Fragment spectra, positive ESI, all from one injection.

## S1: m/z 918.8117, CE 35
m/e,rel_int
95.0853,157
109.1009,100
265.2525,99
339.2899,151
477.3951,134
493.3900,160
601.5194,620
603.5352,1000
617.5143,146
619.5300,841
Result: Likely formula C57H104O7 ([M+NH4]+, ion C57H108NO7+). Likely class: Glycerolipids. Confidence 0.98. Observed at 691 s.
Annotated peaks: m/z 95.0853 C7H11+; m/z 109.1009 C8H13+; m/z 265.2525 C18H33O+; m/z 339.2899 C21H39O3+; m/z 477.3951 C30H53O4+; m/z 493.3900 C30H53O5+; m/z 601.5194 C39H69O4+; m/z 603.5352 C39H71O4+; m/z 617.5143 C39H69O5+; m/z 619.5300 C39H71O5+

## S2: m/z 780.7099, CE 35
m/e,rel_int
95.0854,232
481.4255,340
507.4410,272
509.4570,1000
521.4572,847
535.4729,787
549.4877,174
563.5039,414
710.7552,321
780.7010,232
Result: Level 3: TG 45:1 | C48H90O6 | [M+NH4]+. Observed at 695 s.
Annotated peaks: m/z 95.0854 C7H11+; m/z 481.4255 C30H57O4+; m/z 507.4410 C32H59O4+; m/z 509.4570 C32H61O4+; m/z 521.4572 C33H61O4+; m/z 535.4729 C34H63O4+; m/z 549.4877 C35H65O4+; m/z 563.5039 C36H67O4+; m/z 780.7010 C48H94NO6+ precursor

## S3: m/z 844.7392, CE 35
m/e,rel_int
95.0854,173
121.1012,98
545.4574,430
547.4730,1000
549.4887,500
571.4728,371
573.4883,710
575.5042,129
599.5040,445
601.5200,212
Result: Level 3: TG 50:4 | C53H94O6 | [M+NH4]+. Only the total of carbons and double bonds is known. Observed at 697 s.
Annotated peaks: m/z 95.0854 C7H11+; m/z 121.1012 C9H13+; m/z 545.4574 C35H61O4+; m/z 547.4730 C35H63O4+; m/z 549.4887 C35H65O4+; m/z 571.4728 C37H63O4+; m/z 573.4883 C37H65O4+; m/z 575.5042 C37H67O4+; m/z 599.5040 C39H67O4+; m/z 601.5200 C39H69O4+

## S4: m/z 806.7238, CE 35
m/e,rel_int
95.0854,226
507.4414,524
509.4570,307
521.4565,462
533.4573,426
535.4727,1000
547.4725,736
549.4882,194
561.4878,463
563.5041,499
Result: [M+NH4]+ of TG 47:2, C50H92O6 (rule-based lipid annotation). Observed at 704 s.
Annotated peaks: m/z 95.0854 C7H11+; m/z 507.4414 C32H59O4+; m/z 509.4570 C32H61O4+; m/z 521.4565 C33H61O4+; m/z 533.4573 C34H61O4+; m/z 535.4727 C34H63O4+; m/z 547.4725 C35H63O4+; m/z 549.4882 C35H65O4+; m/z 561.4878 C36H65O4+; m/z 563.5041 C36H67O4+

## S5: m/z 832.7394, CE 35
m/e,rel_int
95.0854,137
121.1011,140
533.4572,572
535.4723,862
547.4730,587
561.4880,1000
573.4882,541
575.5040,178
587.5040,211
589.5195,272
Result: Level 3: TG 49:3 | C52H94O6 | [M+NH4]+. Sum composition; the individual chains are not resolved. Observed at 705 s.
Annotated peaks: m/z 95.0854 C7H11+; m/z 121.1011 C9H13+; m/z 533.4572 C34H61O4+; m/z 535.4723 C34H63O4+; m/z 547.4730 C35H63O4+; m/z 561.4880 C36H65O4+; m/z 573.4882 C37H65O4+; m/z 575.5040 C37H67O4+; m/z 587.5040 C38H67O4+; m/z 589.5195 C38H69O4+

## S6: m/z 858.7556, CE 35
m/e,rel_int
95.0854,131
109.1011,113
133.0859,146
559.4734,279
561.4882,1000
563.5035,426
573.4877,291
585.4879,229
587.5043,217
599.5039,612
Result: [M+NH4]+ of TG 51:4, C54H96O6 (rule-based lipid annotation). Observed at 711 s.
Annotated peaks: m/z 95.0854 C7H11+; m/z 109.1011 C8H13+; m/z 559.4734 C36H63O4+; m/z 561.4882 C36H65O4+; m/z 563.5035 C36H67O4+; m/z 573.4877 C37H65O4+; m/z 585.4879 C38H65O4+; m/z 587.5043 C38H67O4+; m/z 599.5039 C39H67O4+

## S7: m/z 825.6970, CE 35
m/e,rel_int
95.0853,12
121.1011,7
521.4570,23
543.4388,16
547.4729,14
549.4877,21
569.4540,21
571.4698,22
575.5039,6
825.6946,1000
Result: Likely formula C51H94O6 ([M+Na]+, ion C51H94NaO6+). Likely class: Glycerolipids. Confidence 0.98. Observed at 717 s.
Annotated peaks: m/z 95.0853 C7H11+; m/z 121.1011 C9H13+; m/z 521.4570 C33H61O4+; m/z 547.4729 C35H63O4+; m/z 549.4877 C35H65O4+; m/z 569.4540 C35H62NaO4+; m/z 575.5039 C37H67O4+; m/z 825.6946 C51H94NaO6+ precursor

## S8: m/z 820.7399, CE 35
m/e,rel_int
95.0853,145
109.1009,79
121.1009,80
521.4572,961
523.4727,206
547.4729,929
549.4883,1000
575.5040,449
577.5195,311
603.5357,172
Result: [M+NH4]+ of TG 48:2, C51H94O6 (rule-based lipid annotation). Observed at 718 s.
Annotated peaks: m/z 95.0853 C7H11+; m/z 109.1009 C8H13+; m/z 121.1009 C9H13+; m/z 521.4572 C33H61O4+; m/z 523.4727 C33H63O4+; m/z 547.4729 C35H63O4+; m/z 549.4883 C35H65O4+; m/z 575.5040 C37H67O4+; m/z 577.5195 C37H69O4+; m/z 603.5357 C39H71O4+

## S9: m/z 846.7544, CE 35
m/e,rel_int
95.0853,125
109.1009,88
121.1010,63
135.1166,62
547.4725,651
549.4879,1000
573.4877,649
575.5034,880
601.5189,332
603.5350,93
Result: triacylglycerol; TG 50:3; C53H96O6; [M+NH4]+. Only the total of carbons and double bonds is known. Observed at 721 s.
Annotated peaks: m/z 95.0853 C7H11+; m/z 109.1009 C8H13+; m/z 121.1010 C9H13+; m/z 135.1166 C10H15+; m/z 547.4725 C35H63O4+; m/z 549.4879 C35H65O4+; m/z 573.4877 C37H65O4+; m/z 575.5034 C37H67O4+; m/z 601.5189 C39H69O4+; m/z 603.5350 C39H71O4+

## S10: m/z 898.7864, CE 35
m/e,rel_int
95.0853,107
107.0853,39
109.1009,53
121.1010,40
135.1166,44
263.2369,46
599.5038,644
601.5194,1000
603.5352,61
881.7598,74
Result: Level 3: TG 54:5 | C57H100O6 | [M+NH4]+. Observed at 724 s.
Annotated peaks: m/z 95.0853 C7H11+; m/z 109.1009 C8H13+; m/z 135.1166 C10H15+; m/z 263.2369 C18H31O+; m/z 599.5038 C39H67O4+; m/z 601.5194 C39H69O4+; m/z 603.5352 C39H71O4+; m/z 881.7598 C57H101O6+ (loss of NH3)

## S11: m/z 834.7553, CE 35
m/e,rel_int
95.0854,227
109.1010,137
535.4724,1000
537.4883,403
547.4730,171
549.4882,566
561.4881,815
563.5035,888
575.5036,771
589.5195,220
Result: Level 3: TG 49:2 | C52H96O6 | [M+NH4]+. Observed at 733 s.
Annotated peaks: m/z 95.0854 C7H11+; m/z 109.1010 C8H13+; m/z 535.4724 C34H63O4+; m/z 537.4883 C34H65O4+; m/z 547.4730 C35H63O4+; m/z 549.4882 C35H65O4+; m/z 561.4881 C36H65O4+; m/z 563.5035 C36H67O4+; m/z 575.5036 C37H67O4+; m/z 589.5195 C38H69O4+

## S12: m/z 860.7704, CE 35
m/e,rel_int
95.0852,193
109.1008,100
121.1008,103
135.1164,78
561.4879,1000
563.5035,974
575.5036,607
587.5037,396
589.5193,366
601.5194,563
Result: triacylglycerol; TG 51:3; C54H98O6; [M+NH4]+. Observed at 734 s.
Annotated peaks: m/z 95.0852 C7H11+; m/z 109.1008 C8H13+; m/z 121.1008 C9H13+; m/z 135.1164 C10H15+; m/z 561.4879 C36H65O4+; m/z 563.5035 C36H67O4+; m/z 575.5036 C37H67O4+; m/z 587.5037 C38H67O4+; m/z 589.5193 C38H69O4+; m/z 601.5194 C39H69O4+

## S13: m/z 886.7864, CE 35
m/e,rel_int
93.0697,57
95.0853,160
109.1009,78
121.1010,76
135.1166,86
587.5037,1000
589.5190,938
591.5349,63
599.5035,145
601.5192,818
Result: Lipid: TG 53:4 (C56H100O6, [M+NH4]+). Observed at 734 s.
Annotated peaks: m/z 93.0697 C7H9+; m/z 95.0853 C7H11+; m/z 109.1009 C8H13+; m/z 121.1010 C9H13+; m/z 135.1166 C10H15+; m/z 587.5037 C38H67O4+; m/z 589.5190 C38H69O4+; m/z 591.5349 C38H71O4+; m/z 599.5035 C39H67O4+; m/z 601.5192 C39H69O4+

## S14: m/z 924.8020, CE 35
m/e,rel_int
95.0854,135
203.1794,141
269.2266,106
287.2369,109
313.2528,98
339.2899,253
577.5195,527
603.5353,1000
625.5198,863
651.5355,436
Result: Level 3: TG 56:6 | C59H102O6 | [M+NH4]+. Only the total of carbons and double bonds is known. Observed at 738 s.
Annotated peaks: m/z 95.0854 C7H11+; m/z 203.1794 C15H23+; m/z 269.2266 C20H29+; m/z 287.2369 C20H31O+; m/z 313.2528 C22H33O+; m/z 339.2899 C21H39O3+; m/z 577.5195 C37H69O4+; m/z 603.5353 C39H71O4+; m/z 625.5198 C41H69O4+; m/z 651.5355 C43H71O4+

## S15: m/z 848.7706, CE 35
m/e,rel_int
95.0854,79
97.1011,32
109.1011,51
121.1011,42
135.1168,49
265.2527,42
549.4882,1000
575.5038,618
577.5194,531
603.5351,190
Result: Lipid: TG 50:2 (C53H98O6, [M+NH4]+). Observed at 743 s.
Annotated peaks: m/z 95.0854 C7H11+; m/z 109.1011 C8H13+; m/z 121.1011 C9H13+; m/z 135.1168 C10H15+; m/z 265.2527 C18H33O+; m/z 549.4882 C35H65O4+; m/z 575.5038 C37H67O4+; m/z 577.5194 C37H69O4+; m/z 603.5351 C39H71O4+

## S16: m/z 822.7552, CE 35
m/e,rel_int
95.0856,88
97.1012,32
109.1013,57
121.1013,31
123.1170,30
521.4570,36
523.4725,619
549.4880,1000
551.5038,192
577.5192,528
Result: [M+NH4]+ of TG 48:1, C51H96O6 (rule-based lipid annotation). Observed at 745 s.
Annotated peaks: m/z 95.0856 C7H11+; m/z 109.1013 C8H13+; m/z 523.4725 C33H63O4+; m/z 549.4880 C35H65O4+; m/z 551.5038 C35H67O4+; m/z 577.5192 C37H69O4+

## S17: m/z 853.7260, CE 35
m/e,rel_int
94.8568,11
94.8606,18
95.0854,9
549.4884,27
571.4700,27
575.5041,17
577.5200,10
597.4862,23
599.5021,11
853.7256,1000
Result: Likely formula C53H98O6 ([M+Na]+, ion C53H98NaO6+). Likely class: Glycerolipids. Confidence 0.98. Observed at 746 s.
Annotated peaks: m/z 95.0854 C7H11+; m/z 549.4884 C35H65O4+; m/z 575.5041 C37H67O4+; m/z 577.5200 C37H69O4+; m/z 597.4862 C37H66NaO4+; m/z 853.7256 C53H98NaO6+ precursor

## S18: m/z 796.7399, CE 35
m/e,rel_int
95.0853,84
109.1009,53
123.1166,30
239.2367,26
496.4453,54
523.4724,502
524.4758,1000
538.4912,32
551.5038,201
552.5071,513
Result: [M+NH4]+ of TG 46:0, C49H94O6 (rule-based lipid annotation). Observed at 746 s.
Annotated peaks: m/z 95.0853 C7H11+; m/z 109.1009 C8H13+; m/z 523.4724 C33H63O4+; m/z 551.5038 C35H67O4+

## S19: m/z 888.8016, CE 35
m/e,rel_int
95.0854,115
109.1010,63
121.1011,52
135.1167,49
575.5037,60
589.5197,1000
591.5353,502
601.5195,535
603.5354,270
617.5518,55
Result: Lipid: TG 53:3 (C56H102O6, [M+NH4]+). Observed at 756 s.
Annotated peaks: m/z 95.0854 C7H11+; m/z 109.1010 C8H13+; m/z 121.1011 C9H13+; m/z 135.1167 C10H15+; m/z 575.5037 C37H67O4+; m/z 589.5197 C38H69O4+; m/z 591.5353 C38H71O4+; m/z 601.5195 C39H69O4+; m/z 603.5354 C39H71O4+; m/z 617.5518 C40H73O4+

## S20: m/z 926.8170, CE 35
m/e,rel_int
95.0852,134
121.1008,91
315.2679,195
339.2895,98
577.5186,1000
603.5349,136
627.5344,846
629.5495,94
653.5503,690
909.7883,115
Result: [M+NH4]+ of TG 56:5, C59H104O6 (rule-based lipid annotation). Observed at 759 s.
Annotated peaks: m/z 95.0852 C7H11+; m/z 121.1008 C9H13+; m/z 315.2679 C22H35O+; m/z 339.2895 C21H39O3+; m/z 577.5186 C37H69O4+; m/z 603.5349 C39H71O4+; m/z 627.5344 C41H71O4+; m/z 629.5495 C41H73O4+; m/z 653.5503 C43H73O4+; m/z 909.7883 C59H105O6+ (loss of NH3)

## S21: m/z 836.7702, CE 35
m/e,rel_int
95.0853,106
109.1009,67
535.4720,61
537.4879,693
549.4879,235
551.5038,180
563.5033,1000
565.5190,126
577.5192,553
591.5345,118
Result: Level 3: TG 49:1 | C52H98O6 | [M+NH4]+. Observed at 761 s.
Annotated peaks: m/z 95.0853 C7H11+; m/z 109.1009 C8H13+; m/z 535.4720 C34H63O4+; m/z 537.4879 C34H65O4+; m/z 549.4879 C35H65O4+; m/z 551.5038 C35H67O4+; m/z 563.5033 C36H67O4+; m/z 565.5190 C36H69O4+; m/z 577.5192 C37H69O4+; m/z 591.5345 C38H71O4+

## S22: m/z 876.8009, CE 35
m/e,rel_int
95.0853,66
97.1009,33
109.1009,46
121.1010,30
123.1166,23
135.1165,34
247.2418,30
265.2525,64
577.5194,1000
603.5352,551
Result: triacylglycerol; TG 52:2; C55H102O6; [M+NH4]+. Only the total of carbons and double bonds is known. Observed at 773 s.
Annotated peaks: m/z 95.0853 C7H11+; m/z 109.1009 C8H13+; m/z 265.2525 C18H33O+; m/z 577.5194 C37H69O4+; m/z 603.5352 C39H71O4+

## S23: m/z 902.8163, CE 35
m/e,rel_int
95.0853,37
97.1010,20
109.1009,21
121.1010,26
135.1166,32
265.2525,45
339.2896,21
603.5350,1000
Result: triacylglycerol; TG 54:3; C57H104O6; [M+NH4]+. Only the total of carbons and double bonds is known. Observed at 773 s.
Annotated peaks: m/z 265.2525 C18H33O+; m/z 603.5350 C39H71O4+

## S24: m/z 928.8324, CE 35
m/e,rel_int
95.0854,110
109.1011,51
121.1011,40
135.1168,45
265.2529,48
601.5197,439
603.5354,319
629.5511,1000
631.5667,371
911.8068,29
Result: Level 3: TG 56:4 | C59H106O6 | [M+NH4]+. Observed at 774 s.
Annotated peaks: m/z 95.0854 C7H11+; m/z 109.1011 C8H13+; m/z 135.1168 C10H15+; m/z 265.2529 C18H33O+; m/z 601.5197 C39H69O4+; m/z 603.5354 C39H71O4+; m/z 629.5511 C41H73O4+; m/z 631.5667 C41H75O4+

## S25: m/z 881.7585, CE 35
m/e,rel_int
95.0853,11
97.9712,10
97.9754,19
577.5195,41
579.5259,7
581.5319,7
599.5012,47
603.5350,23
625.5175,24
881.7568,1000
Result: Likely formula C55H102O6 ([M+Na]+, ion C55H102NaO6+). Likely class: Glycerolipids. Confidence 0.95. Observed at 775 s.
Annotated peaks: m/z 95.0853 C7H11+; m/z 577.5195 C37H69O4+; m/z 603.5350 C39H71O4+; m/z 625.5175 C39H70NaO4+; m/z 881.7568 C55H102NaO6+ precursor

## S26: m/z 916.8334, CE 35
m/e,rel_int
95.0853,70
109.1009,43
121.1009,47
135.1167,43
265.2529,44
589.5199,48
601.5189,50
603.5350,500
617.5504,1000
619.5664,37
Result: Lipid: TG 55:3 (C58H106O6, [M+NH4]+). Observed at 786 s.
Annotated peaks: m/z 95.0853 C7H11+; m/z 109.1009 C8H13+; m/z 121.1009 C9H13+; m/z 135.1167 C10H15+; m/z 265.2529 C18H33O+; m/z 589.5199 C38H69O4+; m/z 601.5189 C39H69O4+; m/z 603.5350 C39H71O4+; m/z 617.5504 C40H73O4+

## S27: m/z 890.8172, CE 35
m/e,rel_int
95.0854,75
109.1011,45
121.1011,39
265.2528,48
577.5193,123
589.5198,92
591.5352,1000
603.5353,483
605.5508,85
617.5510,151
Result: [M+NH4]+ of TG 53:2, C56H104O6 (rule-based lipid annotation). Observed at 787 s.
Annotated peaks: m/z 95.0854 C7H11+; m/z 109.1011 C8H13+; m/z 265.2528 C18H33O+; m/z 577.5193 C37H69O4+; m/z 589.5198 C38H69O4+; m/z 591.5352 C38H71O4+; m/z 603.5353 C39H71O4+; m/z 605.5508 C39H73O4+; m/z 617.5510 C40H73O4+

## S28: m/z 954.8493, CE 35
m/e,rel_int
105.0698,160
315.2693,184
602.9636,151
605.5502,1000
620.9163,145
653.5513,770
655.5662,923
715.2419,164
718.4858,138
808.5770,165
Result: [M+NH4]+ of TG 58:5, C61H108O6 (rule-based lipid annotation). Observed at 787 s.
Annotated peaks: m/z 105.0698 C8H9+; m/z 605.5502 C39H73O4+; m/z 653.5513 C43H73O4+; m/z 655.5662 C43H75O4+

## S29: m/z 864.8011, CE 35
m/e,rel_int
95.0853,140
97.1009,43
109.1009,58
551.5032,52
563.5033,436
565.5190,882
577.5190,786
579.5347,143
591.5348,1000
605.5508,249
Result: triacylglycerol; TG 51:1; C54H102O6; [M+NH4]+. Sum composition; the individual chains are not resolved. Observed at 790 s.
Annotated peaks: m/z 95.0853 C7H11+; m/z 97.1009 C7H13+; m/z 109.1009 C8H13+; m/z 551.5032 C35H67O4+; m/z 563.5033 C36H67O4+; m/z 565.5190 C36H69O4+; m/z 577.5190 C37H69O4+; m/z 579.5347 C37H71O4+; m/z 591.5348 C38H71O4+; m/z 605.5508 C39H73O4+

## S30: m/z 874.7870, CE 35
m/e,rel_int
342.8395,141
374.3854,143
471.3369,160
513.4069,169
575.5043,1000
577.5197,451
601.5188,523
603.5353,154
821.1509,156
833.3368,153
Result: [M+NH4]+ of TG 52:3, C55H100O6 (rule-based lipid annotation). Observed at 795 s.
Annotated peaks: m/z 575.5043 C37H67O4+; m/z 577.5197 C37H69O4+; m/z 601.5188 C39H69O4+; m/z 603.5353 C39H71O4+

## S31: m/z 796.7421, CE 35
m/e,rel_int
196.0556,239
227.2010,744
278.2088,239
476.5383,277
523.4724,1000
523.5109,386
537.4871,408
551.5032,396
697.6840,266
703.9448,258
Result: triacylglycerol; TG 46:0; C49H94O6; [M+NH4]+. Only the total of carbons and double bonds is known. Observed at 796 s.
Annotated peaks: m/z 227.2010 C14H27O2+; m/z 523.4724 C33H63O4+; m/z 537.4871 C34H65O4+; m/z 551.5032 C35H67O4+; m/z 697.6840 C48H89O2+ (loss of CH9NO4)

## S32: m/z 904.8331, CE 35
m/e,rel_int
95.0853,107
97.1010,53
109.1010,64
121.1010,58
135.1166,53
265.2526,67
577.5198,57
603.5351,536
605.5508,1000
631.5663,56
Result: Level 3: TG 54:2 | C57H106O6 | [M+NH4]+. Observed at 801 s.
Annotated peaks: m/z 95.0853 C7H11+; m/z 97.1010 C7H13+; m/z 109.1010 C8H13+; m/z 121.1010 C9H13+; m/z 135.1166 C10H15+; m/z 265.2526 C18H33O+; m/z 577.5198 C37H69O4+; m/z 603.5351 C39H71O4+; m/z 605.5508 C39H73O4+; m/z 631.5663 C41H75O4+

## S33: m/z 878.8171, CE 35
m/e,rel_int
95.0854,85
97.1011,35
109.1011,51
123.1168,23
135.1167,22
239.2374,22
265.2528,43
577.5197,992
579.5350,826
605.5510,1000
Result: Level 3: TG 52:1 | C55H104O6 | [M+NH4]+. Sum composition; the individual chains are not resolved. Observed at 803 s.
Annotated peaks: m/z 95.0854 C7H11+; m/z 109.1011 C8H13+; m/z 265.2528 C18H33O+; m/z 577.5197 C37H69O4+; m/z 579.5350 C37H71O4+; m/z 605.5510 C39H73O4+

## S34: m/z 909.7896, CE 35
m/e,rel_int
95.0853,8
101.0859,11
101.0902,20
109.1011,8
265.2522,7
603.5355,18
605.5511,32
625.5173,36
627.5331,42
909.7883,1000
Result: Likely formula C57H106O6 ([M+Na]+, ion C57H106NaO6+). Likely class: Glycerolipids. Confidence 0.93. Observed at 806 s.
Annotated peaks: m/z 95.0853 C7H11+; m/z 109.1011 C8H13+; m/z 265.2522 C18H33O+; m/z 603.5355 C39H71O4+; m/z 605.5511 C39H73O4+; m/z 625.5173 C39H70NaO4+; m/z 909.7883 C57H106NaO6+ precursor

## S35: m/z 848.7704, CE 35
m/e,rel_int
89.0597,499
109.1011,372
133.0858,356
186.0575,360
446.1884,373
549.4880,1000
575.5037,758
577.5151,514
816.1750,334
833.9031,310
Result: Level 3: TG 50:2 | C53H98O6 | [M+NH4]+. Only the total of carbons and double bonds is known. Observed at 808 s.
Annotated peaks: m/z 109.1011 C8H13+; m/z 549.4880 C35H65O4+; m/z 575.5037 C37H67O4+

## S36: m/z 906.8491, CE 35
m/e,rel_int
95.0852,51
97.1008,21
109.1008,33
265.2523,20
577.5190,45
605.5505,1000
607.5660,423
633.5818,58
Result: Level 3: TG 54:1 | C57H108O6 | [M+NH4]+. Observed at 830 s.
Annotated peaks: m/z 95.0852 C7H11+; m/z 577.5190 C37H69O4+; m/z 605.5505 C39H73O4+; m/z 607.5660 C39H75O4+; m/z 633.5818 C41H77O4+

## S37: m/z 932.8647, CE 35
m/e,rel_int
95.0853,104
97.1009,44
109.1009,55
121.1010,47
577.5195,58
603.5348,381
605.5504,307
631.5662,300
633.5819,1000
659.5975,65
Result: [M+NH4]+ of TG 56:2, C59H110O6 (rule-based lipid annotation). Observed at 831 s.
Annotated peaks: m/z 95.0853 C7H11+; m/z 97.1009 C7H13+; m/z 109.1009 C8H13+; m/z 121.1010 C9H13+; m/z 577.5195 C37H69O4+; m/z 603.5348 C39H71O4+; m/z 605.5504 C39H73O4+; m/z 631.5662 C41H75O4+; m/z 633.5819 C41H77O4+; m/z 659.5975 C43H79O4+

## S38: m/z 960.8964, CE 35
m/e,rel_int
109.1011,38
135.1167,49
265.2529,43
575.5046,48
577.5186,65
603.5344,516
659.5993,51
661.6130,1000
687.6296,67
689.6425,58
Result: triacylglycerol; TG 58:2; C61H114O6; [M+NH4]+. Observed at 858 s.
Annotated peaks: m/z 135.1167 C10H15+; m/z 265.2529 C18H33O+; m/z 575.5046 C37H67O4+; m/z 577.5186 C37H69O4+; m/z 603.5344 C39H71O4+; m/z 659.5993 C43H79O4+; m/z 661.6130 C43H81O4+; m/z 687.6296 C45H83O4+; m/z 689.6425 C45H85O4+

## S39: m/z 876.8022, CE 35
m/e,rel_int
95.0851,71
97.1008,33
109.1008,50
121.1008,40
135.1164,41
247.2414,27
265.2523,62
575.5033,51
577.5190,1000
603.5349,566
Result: Lipid: TG 52:2 (C55H102O6, [M+NH4]+). Sum composition; the individual chains are not resolved. Observed at 893 s.
Annotated peaks: m/z 95.0851 C7H11+; m/z 109.1008 C8H13+; m/z 135.1164 C10H15+; m/z 265.2523 C18H33O+; m/z 575.5033 C37H67O4+; m/z 577.5190 C37H69O4+; m/z 603.5349 C39H71O4+

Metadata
Organism or sample type: Homo sapiens
Instrument: Obitrap ID-X Tribrid
Sample metadata: method: reversed-phase C18, positive ESI, lipidomics; decomposition stage: Skeletonised; clinical group: deceased body donor; time: 834 days post-mortem; material: tibial bone
Dataset: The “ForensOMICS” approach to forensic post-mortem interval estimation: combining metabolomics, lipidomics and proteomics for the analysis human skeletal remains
